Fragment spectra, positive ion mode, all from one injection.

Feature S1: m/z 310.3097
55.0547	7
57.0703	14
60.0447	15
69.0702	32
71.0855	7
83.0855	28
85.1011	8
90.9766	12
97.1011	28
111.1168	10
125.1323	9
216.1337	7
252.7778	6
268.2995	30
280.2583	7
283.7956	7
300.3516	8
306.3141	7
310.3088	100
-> Ion formula C20H40NO+; adduct and structure open. (p = 1.00). Observed at 5.9 min.
Peaks:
310.3088: precursor
268.2995: C18H38N+ (loss of C2H2O)
125.1323: C9H17+
111.1168: C8H15+
97.1011: C7H13+
85.1011: C6H13+
83.0855: C6H11+
71.0855: C5H11+
69.0702: C5H9+
60.0447: C2H6NO+
57.0703: C4H9+
55.0547: C4H7+
Structure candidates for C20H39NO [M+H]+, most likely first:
N-[(Z)-octadec-9-enyl]acetamide, CCCCCCCCC=CCCCCCCCCNC(C)=O 0.30
none of these 0.70

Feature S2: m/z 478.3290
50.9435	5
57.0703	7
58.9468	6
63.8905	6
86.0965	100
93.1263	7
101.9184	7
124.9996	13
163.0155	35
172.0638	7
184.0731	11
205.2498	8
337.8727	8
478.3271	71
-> Ion formula C24H49NO6P+; adduct and structure open. Class: Glycerophospholipids. (p = 1.00). Observed at 5.9 min.
Peaks:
478.3271: precursor
184.0731: C5H15NO4P+
163.0155: C5H8O4P+
124.9996: C2H6O4P+
86.0965: C5H12N+
57.0703: C4H9+

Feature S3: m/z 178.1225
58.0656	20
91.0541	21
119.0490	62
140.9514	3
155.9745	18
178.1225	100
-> Ion formula C11H16NO+; adduct and structure open. (p = 1.00). Observed at 9.8 min.
Peaks:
178.1225: precursor
119.0490: C8H7O+ (loss of C3H9N)
91.0541: C7H7+ (loss of C4H9NO)
58.0656: C3H8N+
Structure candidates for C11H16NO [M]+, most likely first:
(3-formylphenyl)methyl-trimethylazanium, C[N+](C)(C)Cc1cccc(C=O)c1 0.18
(2-formylphenyl)methyl-trimethylazanium, C[N+](C)(C)Cc1ccccc1C=O 0.18
trimethyl(phenacyl)azanium, C[N+](C)(C)CC(=O)c1ccccc1 0.16
(4-formylphenyl)methyl-trimethylazanium, C[N+](C)(C)Cc1ccc(C=O)cc1 0.04
none of these 0.44

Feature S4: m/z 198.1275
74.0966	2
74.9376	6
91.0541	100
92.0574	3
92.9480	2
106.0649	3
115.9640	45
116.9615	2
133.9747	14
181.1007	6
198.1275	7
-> Ion formula C14H16N+; adduct and structure open. Class: Benzene and substituted derivatives. (p = 0.97). Observed at 10.0 min.
Peaks:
198.1275: precursor
181.1007: C14H13+ (loss of NH3)
91.0541: C7H7+

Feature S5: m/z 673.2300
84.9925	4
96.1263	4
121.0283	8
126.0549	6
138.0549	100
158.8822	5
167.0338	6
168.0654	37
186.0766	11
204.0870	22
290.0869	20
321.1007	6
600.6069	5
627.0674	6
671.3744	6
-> Ion formula C25H41N2O19+; adduct and structure open. Class: Organooxygen compounds. (p = 1.00). Observed at 10.1 min.
Peaks:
321.1007: C22H13N2O+
290.0869: C11H16NO8+
204.0870: C8H14NO5+
186.0766: C8H12NO4+
168.0654: C8H10NO3+
167.0338: C8H7O4+
138.0549: C7H8NO2+
126.0549: C6H8NO2+
121.0283: C7H5O2+
84.9925: C3HO3+
Structure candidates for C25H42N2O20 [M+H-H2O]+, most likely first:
beta-Neup5Gc-(2->6)-Galp-(1->4)-GlcpNAc, CC(=O)NC1C(O)OC(CO)C(OC2OC(COC3(C(=O)O)CC(O)C(NC(=O)CO)C(C(O)C(O)CO)O3)C(O)C(O)C2O)C1O 0.09
alpha-Neup5Gc-(2->3)-Galp-(1->4)-GlcNAcp, CC(=O)NC1C(O)OC(CO)C(OC2OC(CO)C(O)C(OC3(C(=O)O)CC(O)C(NC(=O)CO)C(C(O)C(O)CO)O3)C2O)C1O 0.04
none of these 0.87

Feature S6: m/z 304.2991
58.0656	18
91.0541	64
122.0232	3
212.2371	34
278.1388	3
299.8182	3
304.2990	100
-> Benzododecinium, CCCCCCCCCCCC[N+](C)(C)Cc1ccccc1 or a close isomer (C21H38N, [M]+). Class: Benzene and substituted derivatives. (p = 0.96). Observed at 10.5 min.
Peaks:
304.2990: precursor
212.2371: C14H30N+ (loss of C7H8)
91.0541: C7H7+
58.0656: C3H8N+
Structure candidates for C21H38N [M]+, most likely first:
Benzododecinium, CCCCCCCCCCCC[N+](C)(C)Cc1ccccc1 0.48
none of these 0.52

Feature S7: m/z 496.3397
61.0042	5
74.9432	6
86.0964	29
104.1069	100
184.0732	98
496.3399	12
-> Level 3: LPC 16:0 | C24H50NO7P | [M+H]+. Observed at 10.5 min.
Peaks:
496.3399: precursor
184.0732: C5H15NO4P+
104.1069: C5H14NO+
86.0964: C5H12N+

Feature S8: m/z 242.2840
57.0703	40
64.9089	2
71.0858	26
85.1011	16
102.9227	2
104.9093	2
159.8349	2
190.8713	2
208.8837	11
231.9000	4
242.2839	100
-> Ion formula C16H36N+; adduct and structure open. Class: Organonitrogen compounds. (p = 1.00). Observed at 10.5 min.
Peaks:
242.2839: precursor
85.1011: C6H13+
71.0858: C5H11+
57.0703: C4H9+

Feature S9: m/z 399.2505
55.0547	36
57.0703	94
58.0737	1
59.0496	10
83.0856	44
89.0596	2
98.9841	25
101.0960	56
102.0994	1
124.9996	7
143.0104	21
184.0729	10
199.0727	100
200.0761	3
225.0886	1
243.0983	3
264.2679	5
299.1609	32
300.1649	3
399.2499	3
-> Tri(butoxyethyl)phosphate, CCCCOCCOP(=O)(OCCOCCCC)OCCOCCCC or a close isomer (C18H39O7P, [M+H]+). Class: Organic phosphoric acids and derivatives. (p = 0.96). Observed at 10.5 min.
Peaks:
399.2499: precursor
299.1609: C12H28O6P+
199.0727: C6H16O5P+
143.0104: C2H8O5P+
124.9996: C2H6O4P+
101.0960: C6H13O+
98.9841: H4O4P+
83.0856: C6H11+
59.0496: C3H7O+
57.0703: C4H9+
55.0547: C4H7+
Structure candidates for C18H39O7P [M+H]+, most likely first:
Tri(butoxyethyl)phosphate, CCCCOCCOP(=O)(OCCOCCCC)OCCOCCCC 0.48
none of these 0.52

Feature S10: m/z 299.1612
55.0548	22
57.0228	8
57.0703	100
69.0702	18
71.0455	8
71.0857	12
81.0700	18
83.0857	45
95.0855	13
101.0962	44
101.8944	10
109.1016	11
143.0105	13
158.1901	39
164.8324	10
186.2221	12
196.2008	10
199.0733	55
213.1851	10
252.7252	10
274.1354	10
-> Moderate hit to Bis(2-butoxyethyl) hydrogen phosphate, C(COP(=O)(O)OCCOCCCC)OCCCC; C12H27O6P as [M+H]+. The formula is firmer than the structure. Possibly an in-source product of S9. Observed at 10.6 min.
Peaks:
199.0733: C6H16O5P+
143.0105: C2H8O5P+
101.0962: C6H13O+
83.0857: C6H11+
57.0703: C4H9+
55.0548: C4H7+

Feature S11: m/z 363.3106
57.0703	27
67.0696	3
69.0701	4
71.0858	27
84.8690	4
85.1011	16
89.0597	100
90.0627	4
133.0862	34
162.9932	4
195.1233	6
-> C20H42O5, [M+H]+: 3,6,9,12-Tetraoxatetracosan-1-ol or an isomer (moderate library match). CCCCCCCCCCCCOCCOCCOCCOCCO Chain, branch and double-bond positions are not determined. Observed at 10.7 min.
Peaks:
195.1233: C8H19O5+
85.1011: C6H13+
71.0858: C5H11+
69.0701: C5H9+
57.0703: C4H9+

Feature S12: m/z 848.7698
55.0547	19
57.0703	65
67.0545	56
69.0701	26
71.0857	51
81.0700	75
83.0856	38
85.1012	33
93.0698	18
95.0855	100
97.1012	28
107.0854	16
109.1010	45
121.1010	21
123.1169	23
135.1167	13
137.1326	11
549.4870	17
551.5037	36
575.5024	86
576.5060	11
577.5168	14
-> Level 3: TG 50:2 | C53H98O6 | [M+NH4]+. Observed at 11.1 min.
Peaks:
577.5168: C37H69O4+
575.5024: C37H67O4+
551.5037: C35H67O4+
549.4870: C35H65O4+
137.1326: C10H17+
135.1167: C10H15+
123.1169: C9H15+
121.1010: C9H13+
109.1010: C8H13+
107.0854: C8H11+
97.1012: C7H13+
95.0855: C7H11+
93.0698: C7H9+
85.1012: C6H13+
83.0856: C6H11+
81.0700: C6H9+
71.0857: C5H11+
69.0701: C5H9+
67.0545: C5H7+
57.0703: C4H9+
55.0547: C4H7+

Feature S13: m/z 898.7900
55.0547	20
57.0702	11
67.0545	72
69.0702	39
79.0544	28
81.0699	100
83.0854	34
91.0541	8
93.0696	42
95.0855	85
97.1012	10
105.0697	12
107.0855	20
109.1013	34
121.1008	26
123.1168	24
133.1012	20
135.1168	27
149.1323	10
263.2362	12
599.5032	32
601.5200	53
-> triacylglycerol; TG 54:5; C57H100O6; [M+NH4]+. Observed at 11.2 min.
Peaks:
601.5200: C39H69O4+
599.5032: C39H67O4+
263.2362: C18H31O+
149.1323: C11H17+
135.1168: C10H15+
133.1012: C10H13+
123.1168: C9H15+
121.1008: C9H13+
109.1013: C8H13+
107.0855: C8H11+
105.0697: C8H9+
97.1012: C7H13+
95.0855: C7H11+
93.0696: C7H9+
91.0541: C7H7+
83.0854: C6H11+
81.0699: C6H9+
79.0544: C6H7+
69.0702: C5H9+
67.0545: C5H7+
57.0702: C4H9+
55.0547: C4H7+

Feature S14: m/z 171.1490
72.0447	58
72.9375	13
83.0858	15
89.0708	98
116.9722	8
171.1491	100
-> Likely formula C9H18N2O ([M+H]+, ion C9H19N2O+). (p = 0.93). Observed at 12.0 min.
Peaks:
171.1491: precursor
89.0708: C3H9N2O+ (loss of C6H10)
83.0858: C6H11+ (loss of C3H8N2O)
72.0447: C3H6NO+ (loss of C6H13N)
Structure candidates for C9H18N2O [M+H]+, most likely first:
3-Cyclohexyl-1,1-dimethylurea, CN(C)C(=O)NC1CCCCC1 0.30
none of these 0.70

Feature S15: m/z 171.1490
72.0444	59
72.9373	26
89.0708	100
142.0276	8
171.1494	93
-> Likely formula C9H18N2O ([M+H]+, ion C9H19N2O+). (p = 0.96). Observed at 12.5 min.
Peaks:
171.1494: precursor
89.0708: C3H9N2O+ (loss of C6H10)
72.0444: C3H6NO+ (loss of C6H13N)
Structure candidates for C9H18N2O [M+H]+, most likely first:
3-Cyclohexyl-1,1-dimethylurea, CN(C)C(=O)NC1CCCCC1 0.42
none of these 0.58

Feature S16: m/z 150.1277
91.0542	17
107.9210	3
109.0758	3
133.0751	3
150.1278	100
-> Ion formula C10H16N+; adduct and structure open. Class: Benzene and substituted derivatives. (p = 1.00). Observed at 13.7 min.
Peaks:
150.1278: precursor
91.0542: C7H7+ (loss of C3H9N)

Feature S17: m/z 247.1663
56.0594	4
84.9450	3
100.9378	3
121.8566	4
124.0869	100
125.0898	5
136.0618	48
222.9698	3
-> Ion formula C12H19N6+; adduct and structure open. Another ion of the same compound would help confirm this. (p = 0.91). Observed at 13.8 min.
Peaks:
136.0618: C5H6N5+
124.0869: C6H10N3+

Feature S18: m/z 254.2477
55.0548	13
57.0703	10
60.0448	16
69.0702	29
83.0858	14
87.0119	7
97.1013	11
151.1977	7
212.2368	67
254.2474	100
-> Ion formula C16H32NO+; adduct and structure open. (p = 1.00). Observed at 13.8 min.
Peaks:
254.2474: precursor
212.2368: C14H30N+ (loss of C2H2O)
97.1013: C7H13+
83.0858: C6H11+
69.0702: C5H9+
60.0448: C2H6NO+
57.0703: C4H9+
55.0548: C4H7+

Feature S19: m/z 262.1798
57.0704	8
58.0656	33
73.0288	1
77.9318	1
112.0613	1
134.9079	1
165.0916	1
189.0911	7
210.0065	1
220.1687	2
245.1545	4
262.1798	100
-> Ion formula C16H24NO2+; adduct and structure open. (p = 1.00). Observed at 13.8 min.
Peaks:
262.1798: precursor
245.1545: C16H21O2+ (loss of NH3)
220.1687: C14H22NO+ (loss of C2H2O)
189.0911: C12H13O2+ (loss of C4H11N)
58.0656: C3H8N+
57.0704: C4H9+

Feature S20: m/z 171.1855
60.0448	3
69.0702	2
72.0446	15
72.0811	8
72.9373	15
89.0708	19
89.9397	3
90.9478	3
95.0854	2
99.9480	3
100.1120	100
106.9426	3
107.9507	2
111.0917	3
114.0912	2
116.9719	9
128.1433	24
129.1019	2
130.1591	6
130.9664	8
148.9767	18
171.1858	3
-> Ion formula C10H23N2+; adduct and structure open. (p = 0.98). Observed at 13.8 min.
Peaks:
171.1858: precursor
130.1591: C8H20N+ (loss of C2H3N)
128.1433: C8H18N+ (loss of C2H5N)
100.1120: C6H14N+ (loss of C4H9N)
72.0811: C4H10N+ (loss of C6H13N)

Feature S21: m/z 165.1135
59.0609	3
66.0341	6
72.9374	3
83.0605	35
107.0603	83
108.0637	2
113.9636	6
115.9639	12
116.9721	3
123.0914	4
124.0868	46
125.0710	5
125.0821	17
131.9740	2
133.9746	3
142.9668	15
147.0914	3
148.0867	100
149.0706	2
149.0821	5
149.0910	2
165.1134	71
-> Ion formula C8H13N4+; adduct and structure open. (p = 1.00). Observed at 13.8 min.
Peaks:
165.1134: precursor
149.0821: C7H9N4+ (loss of CH4)
148.0867: C8H10N3+ (loss of NH3)
125.0821: C5H9N4+ (loss of C3H4)
124.0868: C6H10N3+ (loss of C2H3N)
107.0603: C6H7N2+ (loss of C2H6N2)
83.0605: C4H7N2+ (loss of C4H6N2)
66.0341: C4H4N+ (loss of C4H9N3)

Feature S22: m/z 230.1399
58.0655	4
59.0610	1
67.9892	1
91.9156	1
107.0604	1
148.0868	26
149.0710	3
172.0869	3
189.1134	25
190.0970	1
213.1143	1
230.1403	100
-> Ion formula C12H16N5+; adduct and structure open. Class: Diazines. (p = 1.00). Observed at 13.8 min.
Peaks:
230.1403: precursor
213.1143: C12H13N4+ (loss of NH3)
189.1134: C10H13N4+ (loss of C2H3N)
172.0869: C10H10N3+ (loss of C2H6N2)
148.0868: C8H10N3+ (loss of C4H6N2)
107.0604: C6H7N2+
58.0655: C3H8N+

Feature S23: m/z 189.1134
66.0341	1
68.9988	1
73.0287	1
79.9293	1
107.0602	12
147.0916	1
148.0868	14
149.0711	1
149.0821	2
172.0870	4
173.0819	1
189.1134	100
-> Ion formula C10H13N4+; adduct and structure open. May be an in-source fragment. (p = 0.99). Observed at 13.8 min.
Peaks:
189.1134: precursor
173.0819: C9H9N4+ (loss of CH4)
172.0870: C10H10N3+ (loss of NH3)
149.0821: C7H9N4+ (loss of C3H4)
148.0868: C8H10N3+ (loss of C2H3N)
147.0916: C9H11N2+ (loss of CH2N2)
107.0602: C6H7N2+ (loss of C4H6N2)
66.0341: C4H4N+

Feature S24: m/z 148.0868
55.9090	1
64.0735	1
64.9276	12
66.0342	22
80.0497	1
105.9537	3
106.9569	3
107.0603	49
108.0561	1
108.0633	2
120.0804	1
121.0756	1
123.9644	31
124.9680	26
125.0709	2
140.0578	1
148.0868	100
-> Ion formula C8H10N3+; adduct and structure open. (p = 1.00). Observed at 13.8 min.
Peaks:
148.0868: precursor
107.0603: C6H7N2+ (loss of C2H3N)
66.0342: C4H4N+ (loss of C4H6N2)

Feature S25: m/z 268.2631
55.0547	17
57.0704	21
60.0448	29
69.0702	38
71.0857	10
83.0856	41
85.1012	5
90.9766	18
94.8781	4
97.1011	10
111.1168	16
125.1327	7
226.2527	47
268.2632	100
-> Best ion formula, uncertain: C17H34NO+. (p = 0.88). Observed at 13.9 min.
Peaks:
268.2632: precursor
226.2527: C15H32N+ (loss of C2H2O)
125.1327: C9H17+
111.1168: C8H15+
97.1011: C7H13+
85.1012: C6H13+
83.0856: C6H11+
71.0857: C5H11+
69.0702: C5H9+
60.0448: C2H6NO+
57.0704: C4H9+
55.0547: C4H7+

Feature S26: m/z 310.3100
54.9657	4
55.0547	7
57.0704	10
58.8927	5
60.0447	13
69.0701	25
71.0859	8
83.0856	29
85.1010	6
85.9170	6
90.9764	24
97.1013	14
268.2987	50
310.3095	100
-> Ion formula C20H40NO+; adduct and structure open. (p = 1.00). Observed at 13.9 min.
Peaks:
310.3095: precursor
268.2987: C18H38N+ (loss of C2H2O)
97.1013: C7H13+
85.1010: C6H13+
83.0856: C6H11+
71.0859: C5H11+
69.0701: C5H9+
60.0447: C2H6NO+
57.0704: C4H9+
55.0547: C4H7+
Structure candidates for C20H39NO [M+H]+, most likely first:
N-[(Z)-octadec-9-enyl]acetamide, CCCCCCCCC=CCCCCCCCCNC(C)=O 0.30
none of these 0.70

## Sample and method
Acquired on: Q Exactive
This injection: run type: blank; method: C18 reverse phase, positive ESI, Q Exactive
Data set: ABX 3D Mouse Plates 17-21
Accession: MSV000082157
